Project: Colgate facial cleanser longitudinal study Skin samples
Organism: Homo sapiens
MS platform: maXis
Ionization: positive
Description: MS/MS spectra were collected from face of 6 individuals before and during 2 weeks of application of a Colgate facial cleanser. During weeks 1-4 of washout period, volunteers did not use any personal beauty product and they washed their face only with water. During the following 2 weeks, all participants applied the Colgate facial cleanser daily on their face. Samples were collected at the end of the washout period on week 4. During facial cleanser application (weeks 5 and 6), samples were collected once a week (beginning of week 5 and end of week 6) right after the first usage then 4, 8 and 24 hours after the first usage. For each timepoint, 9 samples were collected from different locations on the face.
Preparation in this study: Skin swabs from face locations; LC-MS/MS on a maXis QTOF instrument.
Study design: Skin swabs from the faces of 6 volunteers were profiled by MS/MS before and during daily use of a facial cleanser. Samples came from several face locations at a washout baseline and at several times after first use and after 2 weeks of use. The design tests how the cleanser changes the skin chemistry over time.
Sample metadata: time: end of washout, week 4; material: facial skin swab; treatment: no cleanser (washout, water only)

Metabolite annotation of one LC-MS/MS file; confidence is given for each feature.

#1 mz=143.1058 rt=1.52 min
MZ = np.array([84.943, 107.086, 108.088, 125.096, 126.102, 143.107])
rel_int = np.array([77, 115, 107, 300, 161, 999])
ann = ["", "C8H11+", "", "C8H13O+", "", "C8H15O2+ (precursor)"]
Annotation: C8H15O2+; most likely C8H14O2 as [M+H]+. No structure assigned. (p = 0.91).
Chance of each structure for C8H14O2 [M+H]+: CCCC1CCCC(=O)O1 (31%); gamma-Octanolactone, CCCCC1CCC(=O)O1 (10%); other (59%)

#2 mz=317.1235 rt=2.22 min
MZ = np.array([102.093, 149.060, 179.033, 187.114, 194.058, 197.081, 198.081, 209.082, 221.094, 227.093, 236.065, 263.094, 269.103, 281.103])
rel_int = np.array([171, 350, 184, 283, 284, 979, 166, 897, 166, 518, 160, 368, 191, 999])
ann = ["", "C9H9O2+", "", "", "", "C10H13O4+", "", "C11H13O4+", "", "C11H15O5+", "", "", "C13H17O6+", "C14H17O6+"]
Annotation: The ion is C14H21O8+. Possibly formed in the source. (p = 1.00)

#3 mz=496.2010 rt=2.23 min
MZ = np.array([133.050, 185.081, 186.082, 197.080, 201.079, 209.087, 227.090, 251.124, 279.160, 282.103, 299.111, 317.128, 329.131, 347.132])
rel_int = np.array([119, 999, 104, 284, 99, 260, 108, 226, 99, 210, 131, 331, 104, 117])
ann = ["C5H9O4+", "C9H13O4+", "", "C10H13O4+", "", "", "C11H15O5+", "", "C16H23O4+", "", "C14H19O7+", "", "", "C15H23O9+"]
Annotation: The ion is C20H34NO13+. (p = 0.98)

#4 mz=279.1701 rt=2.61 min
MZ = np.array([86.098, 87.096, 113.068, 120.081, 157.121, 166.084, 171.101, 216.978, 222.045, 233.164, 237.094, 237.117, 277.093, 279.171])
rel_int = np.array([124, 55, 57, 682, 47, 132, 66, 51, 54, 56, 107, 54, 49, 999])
ann = ["", "", "", "C8H10N+", "C9H17O2+", "", "C9H15O3+", "", "", "C14H21N2O+", "", "", "", "C15H23N2O3+ (precursor)"]
Annotation: C15H23N2O3+; most likely C15H22N2O3 as [M+H]+. No structure assigned. Class: Carboxylic acids and derivatives. (p = 0.93).
Chance of each structure for C15H22N2O3 [M+H]+: H-Leu-Phe-OH, CC(C)CC(N)C(=O)NC(Cc1ccccc1)C(=O)O (10%); other (90%)

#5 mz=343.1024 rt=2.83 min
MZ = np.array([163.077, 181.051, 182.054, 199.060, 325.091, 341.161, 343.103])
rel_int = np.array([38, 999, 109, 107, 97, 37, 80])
ann = ["", "C9H9O4+", "", "C9H11O5+", "C15H17O8+", "", "C15H19O9+ (precursor)"]
Annotation: The ion is C15H19O9+. (p = 0.99)

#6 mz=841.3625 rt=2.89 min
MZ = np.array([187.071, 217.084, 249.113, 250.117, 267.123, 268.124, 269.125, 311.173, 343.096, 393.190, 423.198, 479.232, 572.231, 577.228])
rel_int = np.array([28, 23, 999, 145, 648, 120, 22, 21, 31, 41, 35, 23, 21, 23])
ann = ["", "", "C14H17O4+", "", "C14H19O5+", "", "", "", "", "C21H29O7+", "", "", "", ""]
Annotation: The ion is C44H57O16+. (p = 0.94).
Chance of each structure for C22H28O8 [2M+H]+: Lyoniresinol, COc1cc(C2c3c(cc(OC)c(O)c3OC)CC(CO)C2CO)cc(OC)c1O (30%); COc1cc(C2c3c(cc(OC)c(OC)c3O)CC(CO)C2CO)cc(OC)c1O (11%); other (59%)

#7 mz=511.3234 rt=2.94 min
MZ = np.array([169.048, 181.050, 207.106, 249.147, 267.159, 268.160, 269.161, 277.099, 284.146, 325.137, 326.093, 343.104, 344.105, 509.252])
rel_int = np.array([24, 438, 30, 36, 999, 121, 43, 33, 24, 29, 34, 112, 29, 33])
ann = ["", "C9H9O4+", "", "", "C15H23O4+", "", "", "", "", "", "", "", "", ""]
Annotation: The ion is C26H48NaO8+. (p = 0.98)

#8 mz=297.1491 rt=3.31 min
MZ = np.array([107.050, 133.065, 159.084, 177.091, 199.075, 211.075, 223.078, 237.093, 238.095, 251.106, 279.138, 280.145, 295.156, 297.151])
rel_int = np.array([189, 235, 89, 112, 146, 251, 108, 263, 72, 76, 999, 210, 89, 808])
ann = ["", "C9H9O+", "", "C11H13O2+", "C13H11O2+", "C14H11O2+", "", "C16H13O2+", "", "C17H15O2+", "C19H19O2+", "", "", "C19H21O3+ (precursor)"]
Annotation: The ion is C19H21O3+. (p = 1.00)

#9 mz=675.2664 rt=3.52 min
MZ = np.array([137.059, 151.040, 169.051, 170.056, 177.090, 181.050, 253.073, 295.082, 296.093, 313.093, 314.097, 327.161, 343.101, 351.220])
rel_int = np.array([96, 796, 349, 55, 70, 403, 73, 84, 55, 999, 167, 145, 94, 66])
ann = ["C8H9O2+", "", "", "", "C11H13O2+", "C9H9O4+", "", "C14H15O7+", "", "C14H17O8+", "", "C20H23O4+", "C15H19O9+", ""]
Annotation: C34H43O14+; most likely C34H42O14 as [M+H]+. No structure assigned. Class: Lignan glycosides. (p = 0.94).
Chance of each structure for C34H42O14 [M+H]+: COc1cc(CC(CO)C(CO)Cc2ccc(OC3OC(COC(=O)c4ccc(O)c(OC)c4)C(O)C(O)C3O)c(OC)c2)ccc1O (44%); other (56%)

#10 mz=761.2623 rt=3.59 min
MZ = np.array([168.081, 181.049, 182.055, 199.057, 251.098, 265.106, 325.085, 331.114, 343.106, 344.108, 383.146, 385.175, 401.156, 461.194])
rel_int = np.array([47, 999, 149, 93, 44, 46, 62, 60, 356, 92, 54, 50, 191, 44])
ann = ["", "C9H9O4+", "", "", "", "C14H17O5+", "C22H13O3+", "C25H15O+", "", "", "C22H23O6+", "", "", "C28H29O6+"]
Annotation: C37H45O17+; most likely C37H44O17 as [M+H]+. No structure assigned. Class: Lignan glycosides. (p = 0.91).
Chance of each structure for C37H44O17 [M+H]+: COc1cc(C(=O)OCC2OC(Oc3c(OC)cc(C4OCC5C(c6cc(OC)c(O)c(OC)c6)OCC45)cc3OC)C(O)C(O)C2O)cc(OC)c1O (in silico) (21%); other (79%)

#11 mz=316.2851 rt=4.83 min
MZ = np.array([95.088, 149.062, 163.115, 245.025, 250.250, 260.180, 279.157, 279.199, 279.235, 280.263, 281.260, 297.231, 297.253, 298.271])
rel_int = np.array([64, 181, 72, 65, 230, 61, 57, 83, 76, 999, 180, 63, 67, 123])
ann = ["", "", "", "", "", "", "", "", "", "C18H34NO+", "", "", "", "C18H36NO2+"]
Annotation: The ion is C18H38NO3+. (p = 0.91).
Chance of each structure: FA 18:1+1O, CCCCCCCCC1OC1CCCCCCCC(=O)O as [M+NH4]+ (25%); Prosopine, CC(O)CCCCCCCCCCC1CCC(O)C(CO)N1 as [M+H]+ (8%); other (67%)

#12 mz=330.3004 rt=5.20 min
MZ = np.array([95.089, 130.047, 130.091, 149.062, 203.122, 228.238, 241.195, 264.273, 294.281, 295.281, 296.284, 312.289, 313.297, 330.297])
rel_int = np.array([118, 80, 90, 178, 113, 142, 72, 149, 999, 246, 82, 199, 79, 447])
ann = ["", "", "", "", "", "", "", "", "C19H36NO+", "", "", "C19H38NO2+", "", "C19H40NO3+ (precursor)"]
Annotation: The ion is C19H40NO3+. (p = 0.95)

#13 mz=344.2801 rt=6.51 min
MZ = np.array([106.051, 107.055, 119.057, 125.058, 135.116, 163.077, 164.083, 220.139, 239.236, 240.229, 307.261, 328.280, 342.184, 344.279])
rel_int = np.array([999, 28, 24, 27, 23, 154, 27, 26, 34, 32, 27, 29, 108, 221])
ann = ["C3H8NO3+", "", "", "", "", "", "", "", "", "", "", "", "", "C19H38NO4+ (precursor)"]
Annotation: The ion is C19H38NO4+. Class: Carboxylic acids and derivatives. (p = 0.95)

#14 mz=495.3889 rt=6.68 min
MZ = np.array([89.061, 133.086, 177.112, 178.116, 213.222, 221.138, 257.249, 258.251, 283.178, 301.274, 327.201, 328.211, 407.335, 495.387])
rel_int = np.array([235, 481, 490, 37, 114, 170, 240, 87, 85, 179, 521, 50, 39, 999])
ann = ["", "C6H13O3+", "C8H17O4+", "", "C14H29O+", "C10H21O5+", "C16H33O2+", "", "", "C18H37O3+", "C14H31O8+", "", "C22H47O6+", "C26H55O8+ (precursor)"]
Annotation: The ion is C26H55O8+. Class: Organooxygen compounds. (p = 0.98)

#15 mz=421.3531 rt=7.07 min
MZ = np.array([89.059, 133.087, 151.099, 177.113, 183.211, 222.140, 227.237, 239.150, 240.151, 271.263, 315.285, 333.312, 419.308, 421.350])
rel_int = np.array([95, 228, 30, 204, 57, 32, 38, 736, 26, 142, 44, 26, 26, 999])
ann = ["", "", "", "", "C13H27+", "", "C15H31O+", "C10H23O6+", "", "C17H35O2+", "", "", "", "C23H49O6+ (precursor)"]
Annotation: C23H49O6+; most likely C23H48O6 as [M+H]+. No structure assigned. (p = 0.93).
Chance of each structure for C23H48O6 [M+H]+: 2-[2-[2-[2-(2-tridecoxyethoxy)ethoxy]ethoxy]ethoxy]ethanol, CCCCCCCCCCCCCOCCOCCOCCOCCOCCO (46%); CC(C)CC(C)CC(C)CC(C)COCCOCCOCCOCCOCCO (4%); CC(C)CC(C)CCCC(C)CCOCCOCCOCCOCCOCCO (3%); other (47%)

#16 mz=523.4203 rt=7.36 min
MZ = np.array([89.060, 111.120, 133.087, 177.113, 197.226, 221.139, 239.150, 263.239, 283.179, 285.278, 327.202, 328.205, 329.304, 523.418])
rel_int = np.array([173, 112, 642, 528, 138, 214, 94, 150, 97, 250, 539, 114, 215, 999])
ann = ["", "", "", "", "C14H29+", "", "C10H23O6+", "", "", "C18H37O2+", "C14H31O8+", "", "C20H41O3+", "C28H59O8+ (precursor)"]
Annotation: C28H59O8+; most likely C28H58O8 as [M+H]+. No structure assigned. Class: Organooxygen compounds. (p = 0.92).
Chance of each structure for C28H58O8 [M+H]+: CCCCCCCCCCCCCCOCCOCCOCCOCCOCCOCCOCCO (45%); other (55%)

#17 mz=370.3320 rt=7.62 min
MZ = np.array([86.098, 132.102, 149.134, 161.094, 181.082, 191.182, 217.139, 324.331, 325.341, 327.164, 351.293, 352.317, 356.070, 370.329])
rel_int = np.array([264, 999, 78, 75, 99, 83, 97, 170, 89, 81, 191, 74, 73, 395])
ann = ["", "C6H14NO2+", "", "", "", "", "", "", "", "", "", "", "", "C22H44NO3+ (precursor)"]
Annotation: The ion is C22H44NO3+. (p = 0.99)

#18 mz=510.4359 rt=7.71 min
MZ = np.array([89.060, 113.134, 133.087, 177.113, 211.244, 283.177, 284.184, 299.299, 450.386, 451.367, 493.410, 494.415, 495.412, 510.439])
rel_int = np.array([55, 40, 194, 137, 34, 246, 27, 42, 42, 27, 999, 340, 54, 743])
ann = ["", "", "", "", "", "", "", "", "", "", "C27H57O7+", "", "", "C27H60NO7+ (precursor)"]
Annotation: The ion is C27H60NO7+. Another ion of the same compound would help confirm this. (p = 0.96)
